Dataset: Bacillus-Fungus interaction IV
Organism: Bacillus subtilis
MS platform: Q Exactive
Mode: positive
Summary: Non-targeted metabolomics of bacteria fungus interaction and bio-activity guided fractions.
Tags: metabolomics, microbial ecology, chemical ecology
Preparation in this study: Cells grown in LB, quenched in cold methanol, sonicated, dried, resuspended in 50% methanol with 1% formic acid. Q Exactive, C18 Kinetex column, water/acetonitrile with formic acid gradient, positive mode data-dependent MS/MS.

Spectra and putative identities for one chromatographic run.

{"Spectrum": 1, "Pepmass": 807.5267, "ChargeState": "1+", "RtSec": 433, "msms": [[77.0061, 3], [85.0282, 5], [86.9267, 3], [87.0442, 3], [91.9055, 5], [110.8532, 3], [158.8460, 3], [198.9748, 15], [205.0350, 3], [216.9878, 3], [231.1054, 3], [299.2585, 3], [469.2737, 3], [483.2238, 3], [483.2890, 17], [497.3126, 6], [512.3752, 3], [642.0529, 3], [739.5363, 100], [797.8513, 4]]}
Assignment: Unknown.

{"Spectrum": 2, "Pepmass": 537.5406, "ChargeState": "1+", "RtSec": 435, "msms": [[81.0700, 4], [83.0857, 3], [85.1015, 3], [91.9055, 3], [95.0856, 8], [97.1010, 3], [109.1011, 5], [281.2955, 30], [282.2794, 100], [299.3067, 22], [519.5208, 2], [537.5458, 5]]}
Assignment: Unknown.

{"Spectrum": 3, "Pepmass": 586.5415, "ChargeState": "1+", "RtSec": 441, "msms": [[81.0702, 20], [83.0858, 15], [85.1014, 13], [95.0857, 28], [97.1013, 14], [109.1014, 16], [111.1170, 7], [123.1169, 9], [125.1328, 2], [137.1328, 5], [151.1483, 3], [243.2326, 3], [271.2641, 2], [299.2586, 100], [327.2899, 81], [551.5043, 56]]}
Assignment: DG 15:0_17:0, C35H68O5, [M+NH4]+; diacylglycerol by its class-specific fragments.
Annotated peaks: 81.0702 = C6H9+; 83.0858 = C6H11+; 85.1014 = C6H13+; 95.0857 = C7H11+; 97.1013 = C7H13+; 109.1014 = C8H13+; 111.1170 = C8H15+; 123.1169 = C9H15+; 137.1328 = C10H17+; 299.2586 = C18H35O3+; 327.2899 = C20H39O3+; 551.5043 = C35H67O4+ loss of H2O + NH3

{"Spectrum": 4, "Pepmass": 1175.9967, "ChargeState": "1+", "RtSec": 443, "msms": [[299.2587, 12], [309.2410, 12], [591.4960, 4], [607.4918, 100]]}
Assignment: No annotation.

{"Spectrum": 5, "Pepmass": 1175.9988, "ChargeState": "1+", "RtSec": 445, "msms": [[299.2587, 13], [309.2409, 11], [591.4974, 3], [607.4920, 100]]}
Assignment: Unknown.

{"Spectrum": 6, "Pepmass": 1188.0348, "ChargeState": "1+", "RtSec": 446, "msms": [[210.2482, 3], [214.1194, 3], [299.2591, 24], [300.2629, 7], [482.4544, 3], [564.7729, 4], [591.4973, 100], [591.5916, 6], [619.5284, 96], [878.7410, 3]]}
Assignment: Unknown.

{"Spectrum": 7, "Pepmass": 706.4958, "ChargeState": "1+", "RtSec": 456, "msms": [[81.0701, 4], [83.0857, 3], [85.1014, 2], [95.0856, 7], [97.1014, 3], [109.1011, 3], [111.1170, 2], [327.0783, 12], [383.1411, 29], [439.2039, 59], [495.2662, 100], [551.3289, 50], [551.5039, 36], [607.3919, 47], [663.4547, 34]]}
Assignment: No annotation.

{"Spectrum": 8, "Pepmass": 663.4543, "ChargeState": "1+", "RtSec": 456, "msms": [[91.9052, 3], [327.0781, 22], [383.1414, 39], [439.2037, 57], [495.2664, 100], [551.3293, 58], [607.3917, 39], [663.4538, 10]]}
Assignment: Putatively Tris(2,4-di-tert-butylphenyl)phosphate (C42H63O4P, [M+H]+): CC(C)(C)c1ccc(OP(=O)(Oc2ccc(C(C)(C)C)cc2C(C)(C)C)Oc2ccc(C(C)(C)C)cc2C(C)(C)C)c(C(C)(C)C)c1. Compound class: Organic phosphoric acids and derivatives. May be an in-source fragment of 7.
Annotated peaks: 383.1414 = C22H24O4P+; 439.2037 = C26H32O4P+; 495.2664 = C30H40O4P+; 551.3293 = C34H48O4P+; 607.3917 = C38H56O4P+ loss of C4H8; 663.4538 = precursor

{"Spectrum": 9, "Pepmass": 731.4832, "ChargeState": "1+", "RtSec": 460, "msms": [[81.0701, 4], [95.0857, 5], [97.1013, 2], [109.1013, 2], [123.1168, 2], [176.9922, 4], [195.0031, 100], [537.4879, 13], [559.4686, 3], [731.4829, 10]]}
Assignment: C37H73NaO10P+; most likely C37H73O10P as [M+Na]+. No structure assigned.
Annotated peaks: 95.0857 = C7H11+; 176.9922 = C3H7NaO5P+; 195.0031 = C3H9NaO6P+; 731.4829 = precursor

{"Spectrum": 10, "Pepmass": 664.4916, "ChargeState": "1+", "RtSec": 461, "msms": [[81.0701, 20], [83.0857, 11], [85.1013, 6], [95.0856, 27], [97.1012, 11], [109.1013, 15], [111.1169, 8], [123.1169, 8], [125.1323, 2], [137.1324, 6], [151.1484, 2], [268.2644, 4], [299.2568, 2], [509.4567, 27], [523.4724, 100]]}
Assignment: phosphatidylethanolamine; PE 30:0; C35H70NO8P; [M+H]+.
Annotated peaks: 81.0701 = C6H9+; 83.0857 = C6H11+; 85.1013 = C6H13+; 95.0856 = C7H11+; 97.1012 = C7H13+; 109.1013 = C8H13+; 111.1169 = C8H15+; 123.1169 = C9H15+; 137.1324 = C10H17+; 268.2644 = C17H34NO+; 509.4567 = C32H61O4+; 523.4724 = C33H63O4+

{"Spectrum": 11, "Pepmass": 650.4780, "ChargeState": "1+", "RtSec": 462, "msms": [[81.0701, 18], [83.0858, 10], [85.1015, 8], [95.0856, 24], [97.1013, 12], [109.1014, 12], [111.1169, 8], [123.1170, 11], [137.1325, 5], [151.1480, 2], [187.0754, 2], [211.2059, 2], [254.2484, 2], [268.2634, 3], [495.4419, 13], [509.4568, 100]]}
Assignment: Lipid: PE 29:0 (C34H68NO8P, [M+H]+).
Annotated peaks: 81.0701 = C6H9+; 83.0858 = C6H11+; 85.1015 = C6H13+; 95.0856 = C7H11+; 97.1013 = C7H13+; 109.1014 = C8H13+; 111.1169 = C8H15+; 123.1170 = C9H15+; 137.1325 = C10H17+; 495.4419 = C31H59O4+; 509.4568 = C32H61O4+

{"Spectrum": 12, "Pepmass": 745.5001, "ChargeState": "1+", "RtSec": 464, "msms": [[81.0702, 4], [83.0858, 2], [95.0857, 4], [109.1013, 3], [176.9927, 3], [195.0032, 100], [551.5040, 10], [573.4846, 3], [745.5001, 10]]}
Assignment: C38H75NaO10P+; most likely C38H75O10P as [M+Na]+. No structure assigned. Likely class: Glycerophospholipids.
Annotated peaks: 95.0857 = C7H11+; 195.0032 = C3H9NaO6P+; 745.5001 = precursor

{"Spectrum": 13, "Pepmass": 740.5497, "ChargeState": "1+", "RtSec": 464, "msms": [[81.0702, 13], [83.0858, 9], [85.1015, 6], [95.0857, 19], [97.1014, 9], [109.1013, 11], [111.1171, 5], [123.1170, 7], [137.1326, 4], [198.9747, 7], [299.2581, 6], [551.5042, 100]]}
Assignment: C38H79NO10P+; most likely C38H75O10P as [M+NH4]+. No structure assigned. Likely class: Glycerophospholipids.
Annotated peaks: 81.0702 = C6H9+; 83.0858 = C6H11+; 85.1015 = C6H13+; 95.0857 = C7H11+; 97.1014 = C7H13+; 109.1013 = C8H13+; 111.1171 = C8H15+; 123.1170 = C9H15+; 137.1326 = C10H17+; 299.2581 = C18H35O3+; 551.5042 = C35H67O4+
